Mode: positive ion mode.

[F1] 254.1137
(87.044, 3) = C4H7O2+
(98.060, 1) = C5H8NO+
(127.074, 4)
(194.081, 2) = C10H12NO3+ (CH4N2O lost)
(194.118, 1)
(208.109, 16) = C10H14N3O2+ (CH2O2 lost)
(236.089, 3)
(236.130, 2)
(236.165, 1)
(254.114, 100) = precursor
Annotation?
Tentative composition C11H16N3O4+. Observed at 1.3 min.

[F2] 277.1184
(157.050, 3) = C7H9O4+
(213.103, 5) = C13H13N2O+ (CH2O2 + H2O lost)
(215.118, 3) = C13H15N2O+ (CH2O3 lost)
(217.097, 2) = C12H13N2O2+ (C2H4O2 lost)
(231.114, 11)
(232.097, 2) = C13H14NO3+ (CH3NO lost)
(233.128, 3) = C13H17N2O2+ (CO2 lost)
(259.109, 15) = C14H15N2O3+ (H2O lost)
(260.129, 2)
(277.119, 100) = precursor
What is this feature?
Composition C14H17N2O4+; not identified further. Observed at 1.9 min.

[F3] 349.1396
(229.096, 4)
(230.103, 4) = C10H16NO5+
(285.121, 4)
(289.118, 39) = C15H17N2O4+ (C2H4O2 lost)
(303.133, 7) = C16H19N2O4+ (CH2O2 lost)
(317.113, 95) = C16H17N2O5+ (CH4O lost)
(331.090, 5)
(331.129, 21) = C17H19N2O5+ (H2O lost)
(331.165, 5)
(349.140, 100) = precursor
Identity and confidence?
Likely formula C17H20N2O6 ([M+H]+, ion C17H21N2O6+). Observed at 2.5 min.

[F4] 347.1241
(138.055, 11) = C7H8NO2+
(166.050, 11) = C8H8NO3+
(226.087, 16) = C14H12NO2+
(241.098, 19)
(268.098, 12) = C16H14NO3+ (CH5NO3 lost)
(269.093, 12) = C15H13N2O3+ (C2H6O3 lost)
(287.103, 25) = C15H15N2O4+ (C2H4O2 lost)
(301.118, 22) = C16H17N2O4+ (CH2O2 lost)
(329.113, 11) = C17H17N2O5+ (H2O lost)
(347.125, 100) = precursor
Best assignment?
Composition C17H19N2O6+; not identified further. Observed at 4.2 min.
Candidates for C17H18N2O6 [M+H]+, with the chance of each: O=Cc1cc(CCC(=O)O)c(Cc2[nH]c(C=O)cc2CCC(=O)O)[nH]1, p=15% | other, p=85%

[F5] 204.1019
(161.084, 3)
(162.091, 3) = C10H12NO+ (C2H2O lost)
(172.076, 16) = C11H10NO+ (CH4O lost)
(173.084, 3)
(174.104, 3)
(176.107, 3) = C11H14NO+ (CO lost)
(186.091, 3) = C12H12NO+ (H2O lost)
(187.099, 46) = C12H13NO+•
(189.078, 34) = C11H11NO2+•
(204.102, 100) = precursor
What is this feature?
Composition C12H14NO2+; not identified further. Observed at 6.5 min.

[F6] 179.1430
(95.086, 19) = C7H11+ (C5H8O lost)
(105.034, 13)
(106.037, 20)
(109.101, 12) = C8H13+ (C4H6O lost)
(119.086, 14) = C9H11+ (C3H8O lost)
(121.101, 29) = C9H13+ (C3H6O lost)
(123.080, 29) = C8H11O+ (C4H8 lost)
(137.096, 34) = C9H13O+ (C3H6 lost)
(161.133, 28) = C12H17+ (H2O lost)
(179.143, 100) = precursor
Which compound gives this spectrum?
Composition C12H19O+; not identified further. Observed at 6.9 min.

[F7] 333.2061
(95.086, 40) = C7H11+
(109.101, 36) = C8H13+
(119.086, 100) = C9H11+
(135.081, 60) = C9H11O+
(241.195, 37)
(269.190, 50) = C19H25O+ (CH2O2 + H2O lost)
(287.201, 40) = C19H27O2+ (CH2O2 lost)
(297.185, 36) = C20H25O2+ (2 H2O lost)
(315.195, 68) = C20H27O3+ (H2O lost)
(333.206, 93) = precursor
What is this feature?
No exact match. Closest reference: a known compound, C=C1CCC2C(C)(C(=O)O)CCCC2(C)C1CCC(=CCO)CO ([M+H-H2O]+ 319.2268), shifted by +13.9793 (+O -H2). Ion formula C20H29O4+. Treat the relationship as a lead only. Observed at 9.2 min.

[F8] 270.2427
(81.070, 39) = C6H9+
(83.086, 18) = C6H11+
(95.086, 55) = C7H11+
(97.101, 16) = C7H13+
(109.101, 33) = C8H13+
(121.101, 21) = C9H13+
(123.117, 20) = C9H15+
(217.195, 19) = C16H25+ (2 H2O + NH3 lost)
(238.217, 34) = C15H28NO+ (CH4O lost)
(270.244, 100) = precursor
What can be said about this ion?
Composition C16H32NO2+; not identified further. Observed at 10.2 min.

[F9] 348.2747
(81.070, 51) = C6H9+
(85.065, 36) = C5H9O+
(95.049, 25) = C6H7O+
(95.086, 46) = C7H11+
(113.060, 77) = C6H9O2+
(127.075, 44) = C7H11O2+
(131.070, 22) = C6H11O3+
(145.086, 26) = C7H13O3+
(249.185, 26) = C16H25O2+ (C2H13NO3 lost)
(267.196, 100) = C16H27O3+ (C2H11NO2 lost)
What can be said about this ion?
Likely formula C18H34O5 ([M+NH4]+, ion C18H38NO5+). Observed at 10.4 min.

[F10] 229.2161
(81.070, 9) = C6H9+
(83.086, 7) = C6H11+
(85.101, 40) = C6H13+
(89.060, 100)
(95.085, 13) = C7H11+
(96.089, 10)
(109.101, 7) = C8H13+
(110.105, 6)
(176.152, 11)
(211.126, 6)
Annotation?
Likely formula C14H28O2 ([M+H]+, ion C14H29O2+). Class: Fatty Acyls. Observed at 10.7 min.
Candidates for C14H28O2 [M+H]+, with the chance of each: Decyl butyrate, CCCCCCCCCCOC(=O)CCC, p=9% | Decyl isobutyrate, CCCCCCCCCCOC(=O)C(C)C, p=7% | other, p=84%

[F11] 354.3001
(81.070, 4) = C6H9+
(95.086, 8) = C7H11+
(109.101, 16) = C8H13+
(119.086, 4)
(137.096, 4) = C9H13O+
(140.107, 4)
(154.123, 81) = C9H16NO+
(172.133, 100) = C9H18NO2+
(228.196, 4)
(309.225, 6)
Identity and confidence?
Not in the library, but it fragments like GABA-C12:0 (CCCCCCCCCCCC(=O)NCCCC(=O)O) offset by +68.0626 = +C5H8. Likely C21H39NO3, observed as [M+H]+. Treat the relationship as a lead only. Observed at 10.7 min.

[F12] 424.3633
(81.070, 13) = C6H9+
(85.101, 38) = C6H13+
(89.060, 100)
(95.086, 16) = C7H11+
(133.086, 67)
(149.023, 33)
(196.170, 58) = C12H22NO+
(214.180, 38) = C12H24NO2+
(239.149, 42) = C10H23O6+
(407.337, 29) = C22H47O6+ (NH3 lost)
Annotation?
Composition C22H50NO6+; not identified further. Class: Organooxygen compounds. Observed at 10.7 min.

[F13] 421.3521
(85.101, 53) = C6H13+
(87.044, 7) = C4H7O2+
(87.081, 9) = C5H11O+
(89.060, 100)
(97.101, 11) = C7H13+
(111.117, 10) = C8H15+
(133.086, 26)
(171.138, 8) = C10H19O2+
(172.142, 7)
(177.112, 8)
What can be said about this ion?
Composition C23H49O6+; not identified further. Class: Organooxygen compounds. Observed at 11.2 min.

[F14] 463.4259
(81.071, 4)
(83.086, 4) = C6H11+
(95.086, 4)
(149.023, 18)
(182.154, 100) = C11H20NO+
(199.134, 4)
(199.180, 39) = C11H23N2O+
(200.136, 3)
(446.400, 7) = C29H52NO2+ (NH3 lost)
(463.419, 5)
What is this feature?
Composition C29H55N2O2+; not identified further. Observed at 11.6 min.

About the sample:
Source given for the study: environmental samples
MS platform: Q Exactive
Study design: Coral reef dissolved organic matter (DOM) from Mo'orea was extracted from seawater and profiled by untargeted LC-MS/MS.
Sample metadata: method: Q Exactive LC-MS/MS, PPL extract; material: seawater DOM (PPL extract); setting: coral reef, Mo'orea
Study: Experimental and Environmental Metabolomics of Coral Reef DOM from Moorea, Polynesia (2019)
